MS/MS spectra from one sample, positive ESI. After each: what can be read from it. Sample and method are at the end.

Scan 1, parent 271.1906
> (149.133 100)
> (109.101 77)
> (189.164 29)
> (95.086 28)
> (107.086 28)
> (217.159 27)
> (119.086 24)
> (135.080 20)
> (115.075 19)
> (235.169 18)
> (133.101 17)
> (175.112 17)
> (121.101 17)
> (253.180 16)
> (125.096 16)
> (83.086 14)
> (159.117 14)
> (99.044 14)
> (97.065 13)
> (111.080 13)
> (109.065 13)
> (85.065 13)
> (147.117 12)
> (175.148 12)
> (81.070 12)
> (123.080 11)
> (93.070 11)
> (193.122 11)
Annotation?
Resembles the [M+H]+ spectrum of Verrucarol (CC1=CC2OC3CC(O)C(C)(C2(CO)CC1)C31CO1, m/z 267.1591); the precursor differs by +H4. Ion C15H27O4+, neutral C15H26O4. The scaffold is a hypothesis. It comes off at 472 s.
Assigned peaks: 253.180 = C15H25O3+ (H2O lost); 235.169 = C15H23O2+ (2 H2O lost); 217.159 = C15H21O+ (3 H2O lost); 189.164 = C14H21+ (CH6O4 lost); 175.148 = C13H19+ (C2H8O4 lost); 175.112 = C12H15O+ (C3H12O3 lost); 159.117 = C12H15+; 149.133 = C11H17+; 147.117 = C11H15+; 119.086 = C9H11+; 109.101 = C8H13+; 109.065 = C7H9O+; 107.086 = C8H11+; 97.065 = C6H9O+; 95.086 = C7H11+; 93.070 = C7H9+; 83.086 = C6H11+; 81.070 = C6H9+

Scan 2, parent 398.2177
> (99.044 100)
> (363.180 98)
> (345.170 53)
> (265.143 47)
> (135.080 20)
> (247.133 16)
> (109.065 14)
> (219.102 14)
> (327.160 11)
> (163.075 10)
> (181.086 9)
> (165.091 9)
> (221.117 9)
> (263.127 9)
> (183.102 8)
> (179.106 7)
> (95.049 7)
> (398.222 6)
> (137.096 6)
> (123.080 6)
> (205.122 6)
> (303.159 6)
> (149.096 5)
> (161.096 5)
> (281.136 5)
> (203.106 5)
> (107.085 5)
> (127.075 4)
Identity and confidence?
Likely formula C20H28O7 ([M+NH4]+, ion C20H32NO7+). It comes off at 456 s.
Assigned peaks: 363.180 = C20H27O6+ (H2O + NH3 lost); 345.170 = C20H25O5+ (2 H2O + NH3 lost); 327.160 = C20H23O4+ (H9NO3 lost); 303.159 = C18H23O4+ (C2H9NO3 lost); 265.143 = C15H21O4+; 263.127 = C15H19O4+; 247.133 = C15H19O3+; 221.117 = C13H17O3+; 219.102 = C13H15O3+; 205.122 = C13H17O2+; 203.106 = C13H15O2+; 183.102 = C10H15O3+; 181.086 = C10H13O3+; 179.106 = C11H15O2+; 165.091 = C10H13O2+; 163.075 = C10H11O2+; 161.096 = C11H13O+; 137.096 = C9H13O+; 127.075 = C7H11O2+; 109.065 = C7H9O+; 107.085 = C8H11+; 99.044 = C5H7O2+; 95.049 = C6H7O+

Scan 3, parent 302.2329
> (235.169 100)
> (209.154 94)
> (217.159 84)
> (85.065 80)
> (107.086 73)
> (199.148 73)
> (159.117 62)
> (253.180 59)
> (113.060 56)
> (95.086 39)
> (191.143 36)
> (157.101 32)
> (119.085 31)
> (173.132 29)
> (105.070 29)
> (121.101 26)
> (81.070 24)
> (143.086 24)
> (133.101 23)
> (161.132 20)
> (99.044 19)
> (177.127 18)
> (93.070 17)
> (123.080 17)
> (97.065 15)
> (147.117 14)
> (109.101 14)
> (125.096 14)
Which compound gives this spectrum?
The ion is C16H32NO4+. It comes off at 457 s.
Assigned peaks: 253.180 = C15H25O3+ (CH7NO lost); 235.169 = C15H23O2+ (CH9NO2 lost); 217.159 = C15H21O+ (CH11NO3 lost); 209.154 = C13H21O2+ (C3H11NO2 lost); 199.148 = C15H19+; 191.143 = C13H19O+; 173.132 = C13H17+; 161.132 = C12H17+; 159.117 = C12H15+; 157.101 = C12H13+; 147.117 = C11H15+; 143.086 = C11H11+; 119.085 = C9H11+; 113.060 = C6H9O2+; 109.101 = C8H13+; 107.086 = C8H11+; 105.070 = C8H9+; 99.044 = C5H7O2+; 97.065 = C6H9O+; 95.086 = C7H11+; 93.070 = C7H9+; 85.065 = C5H9O+; 81.070 = C6H9+

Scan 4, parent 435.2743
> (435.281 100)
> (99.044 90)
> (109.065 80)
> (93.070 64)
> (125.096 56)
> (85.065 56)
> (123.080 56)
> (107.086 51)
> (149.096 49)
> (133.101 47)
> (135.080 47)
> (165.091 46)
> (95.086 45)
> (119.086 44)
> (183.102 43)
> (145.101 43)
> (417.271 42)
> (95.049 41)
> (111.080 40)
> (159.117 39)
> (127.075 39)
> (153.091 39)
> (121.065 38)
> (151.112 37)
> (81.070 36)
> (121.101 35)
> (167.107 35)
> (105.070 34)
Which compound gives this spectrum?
The ion is C25H39O6+. It comes off at 451 s.
Assigned peaks: 183.102 = C10H15O3+; 167.107 = C10H15O2+; 165.091 = C10H13O2+; 159.117 = C12H15+; 153.091 = C9H13O2+; 151.112 = C10H15O+; 127.075 = C7H11O2+; 119.086 = C9H11+; 111.080 = C7H11O+; 109.065 = C7H9O+; 107.086 = C8H11+; 105.070 = C8H9+; 99.044 = C5H7O2+; 95.086 = C7H11+; 95.049 = C6H7O+; 93.070 = C7H9+; 85.065 = C5H9O+; 81.070 = C6H9+

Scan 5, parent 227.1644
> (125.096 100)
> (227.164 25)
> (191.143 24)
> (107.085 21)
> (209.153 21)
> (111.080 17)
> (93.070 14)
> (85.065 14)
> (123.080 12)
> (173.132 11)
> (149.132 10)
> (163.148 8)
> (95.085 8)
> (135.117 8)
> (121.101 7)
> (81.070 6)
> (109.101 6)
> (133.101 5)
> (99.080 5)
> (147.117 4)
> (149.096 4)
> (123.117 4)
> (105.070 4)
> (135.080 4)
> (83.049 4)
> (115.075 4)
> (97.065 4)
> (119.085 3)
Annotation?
The ion is C13H23O3+. It comes off at 455 s.
Assigned peaks: 227.164 = C13H23O3+ precursor; 209.153 = C13H21O2+ (H2O lost); 191.143 = C13H19O+ (2 H2O lost); 173.132 = C13H17+ (3 H2O lost); 163.148 = C12H19+ (CH2O2 + H2O lost); 149.132 = C11H17+ (C2H6O3 lost); 147.117 = C11H15+ (C2H8O3 lost); 135.117 = C10H15+ (C3H8O3 lost); 123.117 = C9H15+; 111.080 = C7H11O+; 109.101 = C8H13+; 107.085 = C8H11+; 99.080 = C6H11O+; 95.085 = C7H11+; 93.070 = C7H9+; 85.065 = C5H9O+; 81.070 = C6H9+

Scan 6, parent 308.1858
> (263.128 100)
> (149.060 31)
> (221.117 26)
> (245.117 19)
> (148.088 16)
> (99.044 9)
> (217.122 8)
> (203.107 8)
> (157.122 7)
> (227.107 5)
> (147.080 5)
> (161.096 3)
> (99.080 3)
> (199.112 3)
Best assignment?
The ion is C17H26NO4+. It comes off at 447 s.
Assigned peaks: 263.128 = C15H19O4+ (C2H7N lost); 245.117 = C15H17O3+ (C2H9NO lost); 227.107 = C15H15O2+ (C2H11NO2 lost); 221.117 = C13H17O3+ (C4H9NO lost); 217.122 = C14H17O2+ (C3H9NO2 lost); 203.107 = C13H15O2+; 157.122 = C9H17O2+; 149.060 = C9H9O2+; 148.088 = C10H12O+•; 147.080 = C10H11O+; 99.044 = C5H7O2+

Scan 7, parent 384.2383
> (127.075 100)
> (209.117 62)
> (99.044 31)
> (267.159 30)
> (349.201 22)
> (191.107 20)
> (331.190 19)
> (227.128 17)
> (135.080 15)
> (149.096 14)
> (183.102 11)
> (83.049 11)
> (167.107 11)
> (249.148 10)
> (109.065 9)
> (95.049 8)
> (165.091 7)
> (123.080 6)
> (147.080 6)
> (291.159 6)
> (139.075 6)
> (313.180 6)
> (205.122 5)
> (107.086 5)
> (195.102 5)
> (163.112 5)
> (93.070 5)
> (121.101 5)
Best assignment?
Likely formula C20H30O6 ([M+NH4]+, ion C20H34NO6+). It comes off at 434 s.
Assigned peaks: 349.201 = C20H29O5+ (H2O + NH3 lost); 331.190 = C20H27O4+ (2 H2O + NH3 lost); 313.180 = C20H25O3+ (H9NO3 lost); 291.159 = C17H23O4+ (C3H11NO2 lost); 267.159 = C15H23O4+; 249.148 = C15H21O3+; 227.128 = C12H19O4+; 209.117 = C12H17O3+; 205.122 = C13H17O2+; 195.102 = C11H15O3+; 191.107 = C12H15O2+; 183.102 = C10H15O3+; 167.107 = C10H15O2+; 165.091 = C10H13O2+; 163.112 = C11H15O+; 147.080 = C10H11O+; 139.075 = C8H11O2+; 127.075 = C7H11O2+; 109.065 = C7H9O+; 107.086 = C8H11+; 99.044 = C5H7O2+; 95.049 = C6H7O+; 93.070 = C7H9+; 83.049 = C5H7O+

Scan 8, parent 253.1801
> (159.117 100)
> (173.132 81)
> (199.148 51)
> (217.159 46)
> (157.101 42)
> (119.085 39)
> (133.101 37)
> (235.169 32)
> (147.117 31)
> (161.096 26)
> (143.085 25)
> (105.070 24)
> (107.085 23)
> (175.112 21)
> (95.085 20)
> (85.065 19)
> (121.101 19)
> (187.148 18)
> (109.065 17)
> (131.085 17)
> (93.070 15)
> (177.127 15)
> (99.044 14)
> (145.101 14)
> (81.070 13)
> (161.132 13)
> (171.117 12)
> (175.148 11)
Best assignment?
Likely formula C15H24O3 ([M+H]+, ion C15H25O3+). It comes off at 443 s.
Assigned peaks: 235.169 = C15H23O2+ (H2O lost); 217.159 = C15H21O+ (2 H2O lost); 199.148 = C15H19+ (3 H2O lost); 187.148 = C14H19+ (CH6O3 lost); 177.127 = C12H17O+ (C3H8O2 lost); 175.148 = C13H19+ (C2H6O3 lost); 175.112 = C12H15O+ (C3H10O2 lost); 173.132 = C13H17+ (C2H8O3 lost); 171.117 = C13H15+ (C2H10O3 lost); 161.132 = C12H17+ (C3H8O3 lost); 159.117 = C12H15+ (C3H10O3 lost); 157.101 = C12H13+ (C3H12O3 lost); 147.117 = C11H15+; 131.085 = C10H11+; 119.085 = C9H11+; 109.065 = C7H9O+; 107.085 = C8H11+; 105.070 = C8H9+; 99.044 = C5H7O2+; 95.085 = C7H11+; 93.070 = C7H9+; 85.065 = C5H9O+; 81.070 = C6H9+

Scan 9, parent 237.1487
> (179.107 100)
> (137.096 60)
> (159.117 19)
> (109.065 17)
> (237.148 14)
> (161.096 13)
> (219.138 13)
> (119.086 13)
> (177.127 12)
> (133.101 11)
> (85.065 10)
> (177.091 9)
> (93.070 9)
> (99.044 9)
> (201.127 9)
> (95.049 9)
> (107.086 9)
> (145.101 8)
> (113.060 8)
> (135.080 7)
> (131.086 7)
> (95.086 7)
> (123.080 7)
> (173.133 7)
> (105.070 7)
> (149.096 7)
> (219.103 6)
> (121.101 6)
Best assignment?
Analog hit: Dihydroartemisinin | CC1CCC2C(C)C(O)OC3OC4(C)CCC1C32OO4 | [M+H-2H2O]+ | delta -12.0000 | -C. Ion formula C14H21O3+. Treat the relationship as a lead only. It comes off at 435 s.
Assigned peaks: 237.148 = C14H21O3+ precursor; 219.138 = C14H19O2+ (H2O lost); 201.127 = C14H17O+ (2 H2O lost); 179.107 = C11H15O2+ (C3H6O lost); 177.127 = C12H17O+ (C2H4O2 lost); 173.133 = C13H17+ (CH2O2 + H2O lost); 161.096 = C11H13O+ (C3H8O2 lost); 159.117 = C12H15+ (C2H6O3 lost); 137.096 = C9H13O+; 131.086 = C10H11+; 119.086 = C9H11+; 113.060 = C6H9O2+; 109.065 = C7H9O+; 107.086 = C8H11+; 105.070 = C8H9+; 95.086 = C7H11+; 95.049 = C6H7O+; 93.070 = C7H9+; 85.065 = C5H9O+

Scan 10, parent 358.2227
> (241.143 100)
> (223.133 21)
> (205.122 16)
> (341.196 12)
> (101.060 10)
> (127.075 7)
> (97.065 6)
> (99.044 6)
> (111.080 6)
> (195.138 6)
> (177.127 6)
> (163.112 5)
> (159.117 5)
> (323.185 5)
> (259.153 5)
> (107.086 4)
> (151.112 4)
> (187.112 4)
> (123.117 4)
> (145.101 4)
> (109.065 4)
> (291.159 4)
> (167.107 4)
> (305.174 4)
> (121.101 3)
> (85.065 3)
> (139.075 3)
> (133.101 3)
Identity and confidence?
Likely formula C18H28O6 ([M+NH4]+, ion C18H32NO6+). It comes off at 435 s.
Assigned peaks: 341.196 = C18H29O6+ (NH3 lost); 323.185 = C18H27O5+ (H2O + NH3 lost); 259.153 = C13H23O5+ (C5H9NO lost); 241.143 = C13H21O4+; 223.133 = C13H19O3+; 195.138 = C12H19O2+; 187.112 = C13H15O+; 177.127 = C12H17O+; 163.112 = C11H15O+; 159.117 = C12H15+; 151.112 = C10H15O+; 127.075 = C7H11O2+; 123.117 = C9H15+; 111.080 = C7H11O+; 107.086 = C8H11+; 101.060 = C5H9O2+; 99.044 = C5H7O2+; 97.065 = C6H9O+

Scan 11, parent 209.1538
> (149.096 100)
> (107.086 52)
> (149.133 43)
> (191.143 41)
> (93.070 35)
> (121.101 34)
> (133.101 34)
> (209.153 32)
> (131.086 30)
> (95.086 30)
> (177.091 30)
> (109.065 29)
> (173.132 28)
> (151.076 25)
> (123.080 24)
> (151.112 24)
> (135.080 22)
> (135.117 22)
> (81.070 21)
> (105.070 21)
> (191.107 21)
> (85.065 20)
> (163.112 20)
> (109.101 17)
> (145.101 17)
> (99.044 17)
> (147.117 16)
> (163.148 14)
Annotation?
The ion is C13H21O2+. It comes off at 457 s.
Assigned peaks: 209.153 = C13H21O2+ precursor; 191.143 = C13H19O+ (H2O lost); 173.132 = C13H17+ (2 H2O lost); 163.148 = C12H19+ (CH2O2 lost); 163.112 = C11H15O+ (C2H6O lost); 151.112 = C10H15O+ (C3H6O lost); 151.076 = C9H11O2+ (C4H10 lost); 149.133 = C11H17+ (C2H4O2 lost); 147.117 = C11H15+ (C2H6O2 lost); 135.117 = C10H15+ (C3H6O2 lost); 131.086 = C10H11+ (C3H10O2 lost); 109.101 = C8H13+; 109.065 = C7H9O+; 107.086 = C8H11+; 105.070 = C8H9+; 99.044 = C5H7O2+; 95.086 = C7H11+; 93.070 = C7H9+; 85.065 = C5H9O+; 81.070 = C6H9+

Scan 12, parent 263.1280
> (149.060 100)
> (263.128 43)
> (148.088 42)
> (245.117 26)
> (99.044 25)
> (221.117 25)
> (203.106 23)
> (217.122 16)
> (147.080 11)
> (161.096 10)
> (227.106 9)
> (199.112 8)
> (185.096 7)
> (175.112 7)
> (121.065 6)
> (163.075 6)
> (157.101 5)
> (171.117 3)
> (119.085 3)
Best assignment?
The ion is C15H19O4+. It comes off at 445 s.
Assigned peaks: 263.128 = C15H19O4+ precursor; 245.117 = C15H17O3+ (H2O lost); 227.106 = C15H15O2+ (2 H2O lost); 221.117 = C13H17O3+ (C2H2O lost); 217.122 = C14H17O2+ (CH2O2 lost); 203.106 = C13H15O2+ (C2H4O2 lost); 199.112 = C14H15O+ (CH2O2 + H2O lost); 185.096 = C13H13O+ (C2H6O3 lost); 175.112 = C12H15O+ (C3H4O3 lost); 163.075 = C10H11O2+; 161.096 = C11H13O+; 157.101 = C12H13+; 149.060 = C9H9O2+; 148.088 = C10H12O+•; 147.080 = C10H11O+; 99.044 = C5H7O2+

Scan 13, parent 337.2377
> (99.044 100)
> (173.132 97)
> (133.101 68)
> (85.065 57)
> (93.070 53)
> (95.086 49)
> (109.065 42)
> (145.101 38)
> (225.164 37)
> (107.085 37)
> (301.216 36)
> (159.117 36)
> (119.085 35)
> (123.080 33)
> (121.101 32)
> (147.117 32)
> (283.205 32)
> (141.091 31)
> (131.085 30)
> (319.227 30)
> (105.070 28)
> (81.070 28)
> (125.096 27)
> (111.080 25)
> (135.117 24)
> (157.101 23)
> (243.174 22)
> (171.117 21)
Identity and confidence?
The ion is C20H33O4+. It comes off at 449 s.
Assigned peaks: 319.227 = C20H31O3+ (H2O lost); 301.216 = C20H29O2+ (2 H2O lost); 283.205 = C20H27O+ (3 H2O lost); 243.174 = C17H23O+ (C3H10O3 lost); 225.164 = C17H21+; 173.132 = C13H17+; 171.117 = C13H15+; 159.117 = C12H15+; 157.101 = C12H13+; 147.117 = C11H15+; 141.091 = C8H13O2+; 135.117 = C10H15+; 131.085 = C10H11+; 119.085 = C9H11+; 111.080 = C7H11O+; 109.065 = C7H9O+; 107.085 = C8H11+; 105.070 = C8H9+; 99.044 = C5H7O2+; 95.086 = C7H11+; 93.070 = C7H9+; 85.065 = C5H9O+; 81.070 = C6H9+

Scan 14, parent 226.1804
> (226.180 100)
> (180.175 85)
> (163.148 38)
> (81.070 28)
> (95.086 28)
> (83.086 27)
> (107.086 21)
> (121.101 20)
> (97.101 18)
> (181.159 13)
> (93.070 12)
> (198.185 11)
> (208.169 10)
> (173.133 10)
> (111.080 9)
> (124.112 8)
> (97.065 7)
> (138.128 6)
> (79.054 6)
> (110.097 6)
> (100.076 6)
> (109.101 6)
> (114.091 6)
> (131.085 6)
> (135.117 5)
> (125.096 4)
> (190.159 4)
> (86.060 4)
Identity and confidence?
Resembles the [M+H-H2O]+ spectrum of Brassylic acid (O=C(O)CCCCCCCCCCCC(=O)O, m/z 227.1642); the precursor differs by +HN -O. That gives C13H24NO2+. Reads as O replaced by NH (such as acid to amide). Treat the relationship as a lead only. It comes off at 444 s.
Assigned peaks: 226.180 = C13H24NO2+ precursor; 208.169 = C13H22NO+ (H2O lost); 190.159 = C13H20N+ (2 H2O lost); 181.159 = C12H21O+ (CH3NO lost); 180.175 = C12H22N+ (CH2O2 lost); 173.133 = C13H17+ (2 H2O + NH3 lost); 163.148 = C12H19+ (CH5NO2 lost); 138.128 = C9H16N+ (C4H8O2 lost); 135.117 = C10H15+ (C3H9NO2 lost); 131.085 = C10H11+ (C3H13NO2 lost); 124.112 = C8H14N+; 114.091 = C6H12NO+; 111.080 = C7H11O+; 110.097 = C7H12N+; 109.101 = C8H13+; 107.086 = C8H11+; 100.076 = C5H10NO+; 97.101 = C7H13+; 97.065 = C6H9O+; 95.086 = C7H11+; 93.070 = C7H9+; 83.086 = C6H11+; 81.070 = C6H9+; 79.054 = C6H7+

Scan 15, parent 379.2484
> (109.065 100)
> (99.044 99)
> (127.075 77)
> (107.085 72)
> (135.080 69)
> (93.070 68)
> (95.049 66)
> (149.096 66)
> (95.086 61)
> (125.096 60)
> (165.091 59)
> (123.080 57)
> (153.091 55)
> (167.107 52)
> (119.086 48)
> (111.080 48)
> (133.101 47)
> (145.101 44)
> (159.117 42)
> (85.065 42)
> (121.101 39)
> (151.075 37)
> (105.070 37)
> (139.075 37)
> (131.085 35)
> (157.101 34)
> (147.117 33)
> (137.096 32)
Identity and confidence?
The ion is C22H35O5+. It comes off at 437 s.
Assigned peaks: 167.107 = C10H15O2+; 165.091 = C10H13O2+; 159.117 = C12H15+; 157.101 = C12H13+; 153.091 = C9H13O2+; 151.075 = C9H11O2+; 147.117 = C11H15+; 139.075 = C8H11O2+; 137.096 = C9H13O+; 131.085 = C10H11+; 127.075 = C7H11O2+; 119.086 = C9H11+; 111.080 = C7H11O+; 109.065 = C7H9O+; 107.085 = C8H11+; 105.070 = C8H9+; 99.044 = C5H7O2+; 95.086 = C7H11+; 95.049 = C6H7O+; 93.070 = C7H9+; 85.065 = C5H9O+

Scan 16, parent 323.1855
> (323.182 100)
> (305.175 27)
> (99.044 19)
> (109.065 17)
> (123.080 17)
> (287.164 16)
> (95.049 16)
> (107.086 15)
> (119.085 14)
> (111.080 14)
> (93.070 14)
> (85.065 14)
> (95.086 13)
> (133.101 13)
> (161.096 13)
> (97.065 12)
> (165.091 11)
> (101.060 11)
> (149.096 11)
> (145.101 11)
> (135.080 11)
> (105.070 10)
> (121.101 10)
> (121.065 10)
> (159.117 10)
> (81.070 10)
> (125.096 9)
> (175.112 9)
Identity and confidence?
Unassigned. It comes off at 450 s.

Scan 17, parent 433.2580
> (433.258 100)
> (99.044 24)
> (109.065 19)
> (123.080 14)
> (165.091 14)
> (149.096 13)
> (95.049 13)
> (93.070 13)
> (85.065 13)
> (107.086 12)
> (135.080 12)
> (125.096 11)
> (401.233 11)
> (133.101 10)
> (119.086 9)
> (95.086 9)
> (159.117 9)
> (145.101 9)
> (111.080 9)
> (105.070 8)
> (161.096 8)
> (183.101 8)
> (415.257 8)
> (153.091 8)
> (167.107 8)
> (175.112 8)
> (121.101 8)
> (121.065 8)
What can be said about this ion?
The ion is C25H37O6+. It comes off at 454 s.
Assigned peaks: 433.258 = C25H37O6+ precursor; 401.233 = C24H33O5+ (CH4O lost); 183.101 = C10H15O3+; 175.112 = C12H15O+; 167.107 = C10H15O2+; 165.091 = C10H13O2+; 161.096 = C11H13O+; 159.117 = C12H15+; 153.091 = C9H13O2+; 119.086 = C9H11+; 111.080 = C7H11O+; 109.065 = C7H9O+; 107.086 = C8H11+; 105.070 = C8H9+; 99.044 = C5H7O2+; 95.086 = C7H11+; 95.049 = C6H7O+; 93.070 = C7H9+; 85.065 = C5H9O+

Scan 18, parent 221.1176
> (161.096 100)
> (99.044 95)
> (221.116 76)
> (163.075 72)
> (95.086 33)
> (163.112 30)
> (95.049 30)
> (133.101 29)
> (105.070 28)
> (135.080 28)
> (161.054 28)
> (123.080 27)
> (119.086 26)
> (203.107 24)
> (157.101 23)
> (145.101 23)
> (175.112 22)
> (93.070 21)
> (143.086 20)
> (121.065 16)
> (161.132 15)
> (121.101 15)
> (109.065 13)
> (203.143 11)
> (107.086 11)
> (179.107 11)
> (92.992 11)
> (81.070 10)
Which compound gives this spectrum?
The ion is C13H17O3+. It comes off at 454 s.
Assigned peaks: 221.116 = C13H17O3+ precursor; 203.107 = C13H15O2+ (H2O lost); 179.107 = C11H15O2+ (C2H2O lost); 175.112 = C12H15O+ (CH2O2 lost); 163.112 = C11H15O+ (C2H2O2 lost); 163.075 = C10H11O2+ (C3H6O lost); 161.096 = C11H13O+ (C2H4O2 lost); 157.101 = C12H13+ (CH2O2 + H2O lost); 143.086 = C11H11+ (C2H6O3 lost); 119.086 = C9H11+; 109.065 = C7H9O+; 107.086 = C8H11+; 105.070 = C8H9+; 99.044 = C5H7O2+; 95.086 = C7H11+; 95.049 = C6H7O+; 93.070 = C7H9+; 81.070 = C6H9+

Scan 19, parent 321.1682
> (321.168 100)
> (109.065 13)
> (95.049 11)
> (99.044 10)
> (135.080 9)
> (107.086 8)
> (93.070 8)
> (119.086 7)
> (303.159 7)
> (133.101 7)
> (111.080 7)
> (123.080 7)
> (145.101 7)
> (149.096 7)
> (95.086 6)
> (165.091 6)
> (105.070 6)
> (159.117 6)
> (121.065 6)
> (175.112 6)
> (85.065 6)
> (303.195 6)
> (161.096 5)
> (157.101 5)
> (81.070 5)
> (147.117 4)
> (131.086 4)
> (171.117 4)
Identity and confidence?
The ion is C18H25O5+. It comes off at 467 s.
Assigned peaks: 321.168 = C18H25O5+ precursor; 303.159 = C18H23O4+ (H2O lost); 175.112 = C12H15O+; 171.117 = C13H15+; 165.091 = C10H13O2+; 161.096 = C11H13O+; 159.117 = C12H15+; 157.101 = C12H13+; 147.117 = C11H15+; 131.086 = C10H11+; 119.086 = C9H11+; 111.080 = C7H11O+; 109.065 = C7H9O+; 107.086 = C8H11+; 105.070 = C8H9+; 99.044 = C5H7O2+; 95.086 = C7H11+; 95.049 = C6H7O+; 93.070 = C7H9+; 85.065 = C5H9O+; 81.070 = C6H9+

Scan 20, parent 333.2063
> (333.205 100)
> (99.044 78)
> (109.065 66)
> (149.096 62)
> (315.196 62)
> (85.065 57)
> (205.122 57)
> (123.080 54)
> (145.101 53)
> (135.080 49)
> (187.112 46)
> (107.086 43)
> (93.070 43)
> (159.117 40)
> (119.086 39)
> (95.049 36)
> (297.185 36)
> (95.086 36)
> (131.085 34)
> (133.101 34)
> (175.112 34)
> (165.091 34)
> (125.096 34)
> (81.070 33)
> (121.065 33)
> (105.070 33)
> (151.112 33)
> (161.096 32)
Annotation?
The ion is C20H29O4+. It comes off at 457 s.
Assigned peaks: 333.205 = C20H29O4+ precursor; 315.196 = C20H27O3+ (H2O lost); 297.185 = C20H25O2+ (2 H2O lost); 205.122 = C13H17O2+; 187.112 = C13H15O+; 175.112 = C12H15O+; 165.091 = C10H13O2+; 161.096 = C11H13O+; 159.117 = C12H15+; 151.112 = C10H15O+; 131.085 = C10H11+; 119.086 = C9H11+; 109.065 = C7H9O+; 107.086 = C8H11+; 105.070 = C8H9+; 99.044 = C5H7O2+; 95.086 = C7H11+; 95.049 = C6H7O+; 93.070 = C7H9+; 85.065 = C5H9O+; 81.070 = C6H9+

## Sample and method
Source given for the study: environmental samples
Instrument: Q Exactive
Study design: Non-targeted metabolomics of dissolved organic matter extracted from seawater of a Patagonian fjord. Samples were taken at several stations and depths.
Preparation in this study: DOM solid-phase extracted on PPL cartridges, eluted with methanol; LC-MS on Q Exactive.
Sample: material: seawater dissolved organic matter (PPL extract); extract: PPL solid-phase extraction, methanol; setting: water depth 900 m
Study: DOM - Patagonia Fjord
Tags: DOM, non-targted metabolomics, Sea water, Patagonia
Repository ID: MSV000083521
